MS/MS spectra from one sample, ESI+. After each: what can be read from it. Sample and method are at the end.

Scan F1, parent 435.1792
{"133.101","1000" "C10H13+"; "161.096","773" "C11H13O+"; "91.054","670" "C7H7+"; "119.049","515" "C8H7O+"; "105.070","443" "C8H9+"; "275.091","231" "C15H15O5+"; "133.065","216" "C9H9O+"; "435.179","135" "C26H27O6+ precursor"; "107.049","123" "C7H7O+"; "245.080","87" "C14H13O4+"; "146.072","87"; "273.075","68" "C15H13O5+"; "134.104","67"; "143.085","58" "C11H11+"; "131.085","51" "C10H11+"; "159.080","48" "C11H11O+"; "162.099","48"; "365.173","42" "C23H25O4+"; "274.082","32"; "92.057","31"; "93.070","30"; "105.033","30"; "393.168","28"; "231.064","26"; "55.054","26"; "119.085","25"; "120.052","24"; "276.094","23"}
What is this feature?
Best ion formula, uncertain: C26H27O6+. Estimated probability 0.61. Retention time: 296 s.

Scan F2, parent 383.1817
{"383.182","1000" "C21H28NaO5+ precursor"; "323.124","94" "C18H20NaO4+"; "111.044","20" "C6H7O2+"; "196.133","20"; "95.085","18" "C7H11+"; "147.116","18" "C11H15+"; "81.070","17" "C6H9+"; "243.135","15" "C14H20NaO2+"; "109.101","15" "C8H13+"; "93.070","14" "C7H9+"; "107.085","13" "C8H11+"; "324.127","13"; "133.101","12" "C10H13+"; "351.112","12"; "179.031","12" "C7H8NaO4+"; "119.086","12" "C9H11+"; "277.177","11"; "121.101","11" "C9H13+"; "249.065","11"; "242.123","10"; "198.112","10"; "69.070","10" "C5H9+"; "91.054","10" "C7H7+"; "145.101","9" "C11H13+"; "161.095","9" "C11H13O+"; "99.080","8" "C6H11O+"; "55.054","8" "C4H7+"; "137.096","8" "C9H13O+"}
What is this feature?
Likely formula C21H28O5 ([M+Na]+, ion C21H28NaO5+). Estimated probability 0.98. Retention time: 299 s.
Candidates for C21H28O5 [M+Na]+, with the chance of each: Guignardone L, COC1CC(O)C2=C(CC3C(C(C)=CC=CC(C)=O)CCC3(C)O2)C1=O 7%; CC1CC(=O)C2=C(O1)OC1(C)CCC3C(C)(C)C4OC4C(=O)C3(C)C1C2 5%; CC1CC2=C(CC3C(C)(CCC4C(C)(C)C5OC5C(=O)C34C)O2)C(=O)O1 3%; other 85%

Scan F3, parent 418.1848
{"418.185","1000" "C22H28NO7+ precursor"; "289.143","142" "C17H21O4+"; "182.044","68" "C8H8NO4+"; "102.055","57" "C4H8NO2+"; "84.044","49" "C4H6NO+"; "200.055","41" "C8H10NO5+"; "135.117","36" "C10H15+"; "219.138","36" "C14H19O2+"; "81.070","32" "C6H9+"; "201.127","30" "C14H17O+"; "134.096","28" "C9H12N+"; "107.085","28" "C8H11+"; "363.132","28" "C18H21NO7+•"; "149.132","26" "C11H17+"; "93.070","26" "C7H9+"; "244.044","25" "C9H10NO7+"; "95.085","24" "C7H11+"; "154.049","22" "C7H8NO3+"; "372.179","22" "C21H26NO5+"; "109.101","19" "C8H13+"; "159.117","18" "C12H15+"; "290.146","17"; "121.101","17" "C9H13+"; "143.081","16"; "135.044","16" "C8H7O2+"; "79.054","16" "C6H7+"; "136.039","15" "C7H6NO2+"; "67.054","15" "C5H7+"}
What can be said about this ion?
Likely formula C22H27NO7 ([M+H]+, ion C22H28NO7+). Estimated probability 0.85. Retention time: 313 s.

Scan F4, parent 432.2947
{"271.205","1000" "C19H27O+"; "392.065","917"; "413.292","906"; "214.107","667" "C10H16NO4+"; "109.101","623" "C8H13+"; "95.085","592" "C7H11+"; "414.228","588"; "215.110","568"; "121.101","549" "C9H13+"; "253.194","529" "C19H25+"; "81.070","510" "C6H9+"; "397.258","476" "C22H37O6+"; "107.085","431" "C8H11+"; "86.096","384"; "414.302","374"; "67.054","372" "C5H7+"; "119.085","362" "C9H11+"; "147.116","356" "C11H15+"; "221.044","352"; "161.132","340" "C12H17+"; "159.117","340" "C12H15+"; "81.033","339" "C5H5O+"; "105.070","330" "C8H9+"; "69.070","329" "C5H9+"; "133.101","319" "C10H13+"; "135.117","312" "C10H15+"; "272.209","308"; "120.065","307"}
What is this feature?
The ion is C22H42NO7+. Estimated probability 0.98. Retention time: 323 s.

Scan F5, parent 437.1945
{"437.194","1000" "C26H29O6+ precursor"; "133.101","211" "C10H13+"; "161.096","164" "C11H13O+"; "91.054","97" "C7H7+"; "365.210","96" "C24H29O3+"; "69.070","85" "C5H9+"; "105.070","83" "C8H9+"; "174.067","65" "C11H10O2+•"; "203.106","54" "C13H15O2+"; "107.049","54" "C7H7O+"; "119.049","51" "C8H7O+"; "163.111","45" "C11H15O+"; "119.085","42" "C9H11+"; "93.070","36" "C7H9+"; "121.101","33" "C9H13+"; "231.101","31" "C14H15O3+"; "173.059","31" "C11H9O2+"; "259.096","31" "C15H15O4+"; "219.101","30" "C13H15O3+"; "145.065","30" "C10H9O+"; "419.184","29" "C26H27O5+"; "275.090","29" "C15H15O5+"; "95.085","27" "C7H11+"; "133.065","27" "C9H9O+"; "159.080","26" "C11H11O+"; "107.085","26" "C8H11+"; "201.091","23" "C13H13O2+"; "145.101","23" "C11H13+"}
Identity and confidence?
The ion is C26H29O6+. Possibly formed in the source. Estimated probability 0.94. Retention time: 340 s.

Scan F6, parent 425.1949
{"425.194","1000" "C25H29O6+ precursor"; "107.049","462" "C7H7O+"; "149.096","171" "C10H13O+"; "174.067","111" "C11H10O2+•"; "55.054","103" "C4H7+"; "353.210","96" "C23H29O3+"; "173.059","62" "C11H9O2+"; "205.047","50"; "337.179","42" "C22H25O3+"; "231.101","36" "C14H15O3+"; "79.054","36" "C6H7+"; "381.165","32"; "145.064","32" "C10H9O+"; "203.106","32" "C13H15O2+"; "309.184","29" "C21H25O2+"; "187.075","26" "C12H11O2+"; "121.101","25" "C9H13+"; "259.095","24" "C15H15O4+"; "81.070","24" "C6H9+"; "107.085","22" "C8H11+"; "93.070","22" "C7H9+"; "108.052","21"; "383.219","21"; "67.054","21" "C5H7+"; "159.080","19" "C11H11O+"; "354.214","19"; "95.085","17"; "243.135","17"}
What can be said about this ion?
The ion is C25H29O6+. Estimated probability 1.00. Retention time: 343 s.

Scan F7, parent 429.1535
{"219.028","1000" "C11H7O5+"; "237.039","961" "C11H9O6+"; "214.107","773"; "429.153","772" "C23H25O8+ precursor"; "412.284","648"; "411.288","646"; "269.189","606"; "393.132","481" "C23H21O6+"; "411.143","470" "C23H23O7+"; "221.044","456" "C11H9O5+"; "85.065","394" "C5H9O+"; "145.101","342" "C11H13+"; "287.091","290" "C16H15O5+"; "121.101","271" "C9H13+"; "69.070","268" "C5H9+"; "107.049","267" "C7H7O+"; "113.059","264" "C6H9O2+"; "191.106","230" "C12H15O2+"; "170.117","226"; "57.070","225" "C4H9+"; "173.096","209" "C12H13O+"; "209.044","203" "C10H9O5+"; "365.137","202" "C22H21O5+"; "182.117","200"; "163.111","198" "C11H15O+"; "393.277","185"; "353.246","183"; "133.101","170" "C10H13+"}
What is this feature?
The ion is C23H25O8+. Estimated probability 0.97. Retention time: 344 s.

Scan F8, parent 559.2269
{"365.097","1000" "C16H17N2O8+"; "347.086","426" "C16H15N2O7+"; "218.044","287" "C11H8NO4+"; "330.060","276" "C16H12NO7+"; "219.028","177" "C11H7O5+"; "236.055","160" "C11H10NO5+"; "319.092","138" "C15H15N2O6+"; "301.081","112" "C15H13N2O5+"; "302.064","88"; "366.100","73"; "286.071","53" "C15H12NO5+"; "348.073","50"; "130.050","45" "C5H8NO3+"; "284.055","35"; "258.076","28"; "256.060","27"; "240.065","25"; "331.063","23"; "273.086","22"; "329.076","21"; "274.070","21"; "208.060","20"}
Identity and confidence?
The ion is C28H35N2O10+. Estimated probability 0.93. Retention time: 351 s.

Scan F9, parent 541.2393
{"541.240","1000" "C28H38NaO9+ precursor"; "509.213","660" "C27H34NaO8+"; "465.183","129"; "510.217","103"; "497.211","91"; "499.064","53"; "347.123","36"; "373.089","28" "C17H18NaO8+"; "477.188","26"; "103.061","22"; "305.098","21"; "466.188","21"; "498.056","20"; "513.082","18"; "439.210","17"; "421.198","14"}
Which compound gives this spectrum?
Likely formula C28H38O9 ([M+Na]+, ion C28H38NaO9+). Estimated probability 0.91. Retention time: 356 s.
Candidates for C28H38O9 [M+Na]+, with the chance of each: COC(=O)CC1=C(C)C2CC3(C)C(=O)OC4OC(C)C(=O)C(C(=O)OC)(C43)C2(C)CC=C1C(C)(C)OC 18%; other 82%

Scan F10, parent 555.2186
{"511.229","1000" "C27H36NaO8+"; "467.203","420" "C25H32NaO7+"; "555.218","417" "C28H36NaO10+ precursor"; "512.233","155"; "493.222","81"; "479.204","71"; "435.177","66" "C24H28NaO6+"; "537.208","66" "C28H34NaO9+"; "468.206","63"; "261.073","49" "C12H14NaO5+"; "70.065","44"; "423.177","43" "C23H28NaO6+"; "407.182","38"; "289.068","36"; "451.171","35"; "449.193","32"; "169.133","24"; "360.068","24"; "305.099","22"; "69.070","22"}
What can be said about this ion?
Likely formula C28H36O10 ([M+Na]+, ion C28H36NaO10+). Estimated probability 0.95. Retention time: 369 s.

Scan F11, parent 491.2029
{"491.203","1000" "C27H32NaO7+ precursor"; "447.213","734" "C26H32NaO5+"; "269.078","339" "C14H14NaO4+"; "448.216","114"; "223.132","107" "C13H19O3+"; "135.080","100" "C9H11O+"; "389.172","66" "C23H26NaO4+"; "284.101","41"; "69.070","39" "C5H9+"; "270.082","38"; "296.064","35"; "288.203","34"; "254.054","29"; "121.101","28"; "163.112","25"; "173.096","21"; "107.049","18"; "196.060","18"; "287.200","17"; "95.085","16"; "417.161","15"; "81.033","15"}
Best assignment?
Likely formula C27H32O7 ([M+Na]+, ion C27H32NaO7+). Estimated probability 0.97. Retention time: 374 s.

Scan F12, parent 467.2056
{"421.200","1000" "C26H29O5+"; "467.204","612" "C27H31O7+ precursor"; "69.071","312"; "107.051","169"; "349.215","167" "C24H29O2+"; "163.111","162" "C11H15O+"; "422.203","158"; "121.066","109"; "93.071","88"; "313.273","75"; "121.103","75"; "95.087","68"; "169.076","66"; "69.067","65"; "81.071","62"; "107.087","50"; "185.096","48" "C13H13O+"; "155.012","42"; "57.071","40"; "213.090","37"; "109.103","36"; "145.101","33"; "83.087","33"; "67.055","33"; "135.118","32"; "177.129","29"; "395.185","25"; "95.050","25"}
What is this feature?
The ion is C27H31O7+. This ion alone may not settle the call. Estimated probability 0.96. Retention time: 394 s.

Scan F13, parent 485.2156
{"69.070","1000" "C5H9+"; "485.216","817" "C27H33O8+ precursor"; "121.101","733" "C9H13+"; "153.054","733" "C8H9O3+"; "163.111","717" "C11H15O+"; "107.049","428" "C7H7O+"; "275.091","349" "C15H15O5+"; "93.070","284" "C7H9+"; "441.188","207" "C25H29O7+"; "381.168","186" "C23H25O5+"; "145.101","178" "C11H13+"; "121.065","174" "C8H9O+"; "203.070","172" "C12H11O3+"; "219.065","172" "C12H11O4+"; "191.070","163" "C11H11O3+"; "107.085","117" "C8H11+"; "197.080","115" "C10H13O4+"; "135.117","101" "C10H15+"; "313.273","96"; "201.054","95" "C12H9O3+"; "363.158","94" "C23H23O4+"; "409.158","91"; "95.049","88" "C6H7O+"; "245.044","88" "C13H9O5+"; "95.085","85" "C7H11+"; "79.054","80" "C6H7+"; "287.055","80" "C15H11O6+"; "261.075","78" "C14H13O5+"}
What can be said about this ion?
The ion is C27H33O8+. Estimated probability 0.98. Retention time: 394 s.

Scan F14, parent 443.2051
{"307.081","1000" "C15H15O7+"; "237.039","389" "C11H9O6+"; "209.044","317" "C10H9O5+"; "167.034","287" "C8H7O4+"; "227.054","216" "C10H11O6+"; "275.164","211" "C17H23O3+"; "121.101","181" "C9H13+"; "249.039","158" "C12H9O6+"; "261.075","128" "C14H13O5+"; "254.138","123"; "69.070","107" "C5H9+"; "279.086","99" "C14H15O6+"; "99.080","93" "C6H11O+"; "443.205","93" "C25H31O7+ precursor"; "308.084","93"; "355.153","84" "C21H23O5+"; "236.128","84"; "71.085","80" "C5H11+"; "69.033","77" "C4H5O+"; "425.195","75" "C25H29O6+"; "93.070","71" "C7H9+"; "163.112","69" "C11H15O+"; "127.039","68" "C6H7O3+"; "297.096","67" "C14H17O7+"; "276.167","58"; "347.112","56" "C18H19O7+"; "289.070","56" "C15H13O6+"; "215.034","55" "C12H7O4+"}
Identity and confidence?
Best ion formula, uncertain: C25H31O7+. Estimated probability 0.79. Retention time: 399 s.

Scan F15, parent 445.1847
{"219.028","1000" "C11H7O5+"; "251.054","588" "C12H11O6+"; "237.039","536" "C11H9O6+"; "395.148","347" "C23H23O6+"; "69.070","332" "C5H9+"; "367.153","246" "C22H23O5+"; "221.044","244" "C11H9O5+"; "189.018","197"; "413.159","194" "C23H25O7+"; "163.111","176" "C11H15O+"; "301.106","174" "C17H17O5+"; "223.060","171" "C11H11O5+"; "107.049","169" "C7H7O+"; "308.084","165"; "377.137","152" "C23H21O5+"; "409.272","148"; "175.112","130" "C12H15O+"; "191.034","125" "C10H7O4+"; "93.070","122" "C7H9+"; "121.065","118" "C8H9O+"; "147.116","113" "C11H15+"; "207.028","109" "C10H7O5+"; "209.044","108" "C10H9O5+"; "319.117","102" "C17H19O6+"; "135.117","101" "C10H15+"; "193.122","100" "C12H17O2+"; "91.054","99" "C7H7+"; "81.070","98" "C6H9+"}
Best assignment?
The ion is C24H29O8+. Estimated probability 0.99. Retention time: 402 s.

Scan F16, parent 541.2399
{"541.240","1000" "C28H38NaO9+ precursor"; "497.213","213" "C26H34NaO8+"; "465.187","186" "C25H30NaO7+"; "467.203","179" "C25H32NaO7+"; "423.176","128" "C23H28NaO6+"; "333.094","115" "C15H18NaO7+"; "289.068","72" "C13H14NaO6+"; "509.214","54" "C27H34NaO8+"; "498.217","33"; "479.203","31" "C26H32NaO7+"; "405.167","31" "C23H26NaO5+"; "468.206","28"; "466.190","26"; "437.194","26" "C26H29O6+"; "481.221","24" "C28H33O7+"; "435.177","22" "C24H28NaO6+"; "391.147","21"; "424.179","20"; "455.203","17" "C24H32NaO7+"; "69.069","13" "C5H9+"; "407.190","13"; "305.098","13" "C14H18NaO6+"; "453.187","12" "C24H30NaO7+"; "257.041","12" "C12H10NaO5+"; "433.159","12"; "319.077","11"; "377.096","11"; "511.231","11" "C27H36NaO8+"}
What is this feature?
Likely formula C28H38O9 ([M+Na]+, ion C28H38NaO9+). Estimated probability 0.93. Retention time: 407 s.

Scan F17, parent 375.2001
{"99.080","1000" "C6H11O+"; "71.085","576" "C5H11+"; "127.039","501" "C6H7O3+"; "97.065","460" "C6H9O+"; "69.070","432" "C5H9+"; "97.028","359" "C5H5O2+"; "85.028","323" "C4H5O2+"; "81.033","223" "C5H5O+"; "69.033","168" "C4H5O+"; "243.122","162" "C12H19O5+"; "145.049","142" "C6H9O4+"; "109.028","133" "C6H5O2+"; "115.075","107" "C6H11O2+"; "99.044","91" "C5H7O2+"; "249.163","73"; "55.018","68" "C3H3O+"; "187.060","43" "C8H11O5+"; "251.179","39"; "100.084","39"; "73.065","38"; "250.171","35"; "296.208","32"; "241.107","30"; "128.042","28"; "181.086","28"; "285.133","27"; "259.117","27"; "71.049","27"}
What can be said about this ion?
The ion is C18H31O8+. Likely class: Saccharolipids. Estimated probability 0.93. Retention time: 430 s.

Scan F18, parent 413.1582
{"395.148","1000" "C23H23O6+"; "219.028","886" "C11H7O5+"; "237.038","769" "C11H9O6+"; "301.106","715" "C17H17O5+"; "221.044","656" "C11H9O5+"; "367.153","402" "C22H23O5+"; "209.044","346" "C10H9O5+"; "413.158","319" "C23H25O7+ precursor"; "377.137","314" "C23H21O5+"; "191.033","244" "C10H7O4+"; "203.033","240" "C11H7O4+"; "91.054","239" "C7H7+"; "175.111","229" "C12H15O+"; "107.049","222" "C7H7O+"; "214.107","212"; "133.064","206" "C9H9O+"; "349.142","196" "C22H21O4+"; "302.112","193"; "297.074","184" "C17H13O5+"; "147.117","177" "C11H15+"; "319.116","172" "C17H19O6+"; "335.127","162" "C21H19O4+"; "105.070","161" "C8H9+"; "182.117","158"; "396.151","158"; "273.039","156" "C14H9O6+"; "273.111","139" "C16H17O4+"; "179.033","133" "C9H7O4+"}
Annotation?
The ion is C23H25O7+. Estimated probability 0.99. Retention time: 432 s.

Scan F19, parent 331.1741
{"71.049","1000" "C4H7O+"; "99.080","923" "C6H11O+"; "71.085","789" "C5H11+"; "127.039","458" "C6H7O3+"; "85.028","268" "C4H5O2+"; "97.028","213" "C5H5O2+"; "109.028","192" "C6H5O2+"; "81.033","187" "C5H5O+"; "69.033","147" "C4H5O+"; "313.215","132"; "109.101","116" "C8H13+"; "295.205","113"; "215.091","104" "C10H15O5+"; "155.070","90" "C8H11O3+"; "123.044","71" "C7H7O2+"; "141.054","70" "C7H9O3+"; "95.049","69" "C6H7O+"; "135.117","68" "C10H15+"; "191.179","60" "C14H23+"; "99.044","54" "C5H7O2+"; "189.163","53" "C14H21+"; "243.121","52"; "121.101","49" "C9H13+"; "107.086","44" "C8H11+"; "95.085","43" "C7H11+"; "211.148","43"; "81.070","42" "C6H9+"; "163.148","35"}
Best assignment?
The ion is C16H27O7+. Estimated probability 0.99. Retention time: 433 s.

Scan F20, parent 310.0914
{"310.091","1000" "C14H16NO7+ precursor"; "278.065","729" "C13H12NO6+"; "237.039","306" "C11H9O6+"; "219.028","265" "C11H7O5+"; "223.060","117" "C11H11O5+"; "279.069","64"; "251.054","60" "C12H11O6+"; "179.033","52" "C9H7O4+"; "209.044","41" "C10H9O5+"; "260.055","38" "C13H10NO5+"; "238.042","20"; "191.033","18"; "220.032","18"; "193.049","17"}
Which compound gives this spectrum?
Formula only (level 4): ion C14H16NO7+; adduct uncertain. Retention time: 435 s.

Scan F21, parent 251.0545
{"223.060","1000" "C11H11O5+"; "193.049","347" "C10H9O4+"; "165.054","310" "C9H9O3+"; "209.044","190" "C10H9O5+"; "195.065","170" "C10H11O4+"; "251.054","128" "C12H11O6+ precursor"; "191.033","80" "C10H7O4+"; "133.028","76" "C8H5O2+"; "224.063","71"; "177.054","67" "C10H9O3+"; "161.023","53" "C9H5O3+"; "109.065","41"; "163.039","30"; "149.059","28"; "219.028","27"; "151.039","26"; "91.054","24"; "179.033","24"; "175.039","21"; "135.044","21"; "139.039","21"; "121.064","21"}
Which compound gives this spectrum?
The ion is C12H11O6+. Estimated probability 1.00. Retention time: 435 s.

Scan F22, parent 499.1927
{"245.042","1000" "C11H10NaO5+"; "273.036","801" "C12H10NaO6+"; "305.062","454" "C13H14NaO7+"; "467.166","408" "C24H28NaO8+"; "247.057","406" "C11H12NaO5+"; "223.060","392" "C11H11O5+"; "99.080","225" "C6H11O+"; "251.055","210" "C12H11O6+"; "71.085","165" "C5H11+"; "127.039","149" "C6H7O3+"; "314.062","110" "C13H14O9+•"; "81.033","76" "C5H5O+"; "246.045","74"; "141.091","69" "C8H13O2+"; "69.070","62" "C5H9+"; "468.171","61"; "423.175","59"; "109.028","55" "C6H5O2+"; "476.171","53"; "220.094","53"; "274.041","48"; "306.065","40"; "193.049","39"; "458.162","39"; "207.064","34"; "224.063","32"; "121.101","30"; "248.060","29"}
What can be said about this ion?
Likely formula C25H32O9 ([M+Na]+, ion C25H32NaO9+). Estimated probability 0.90. Retention time: 436 s.

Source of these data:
Species: Alternaria
Mass spectrometer: Q Exactive
Time: 3 weeks
Extract: ethyl acetate
Method: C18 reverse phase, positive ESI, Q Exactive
Material: fungal culture extract
Dataset: Chemical and Genetic Fungal Diversity
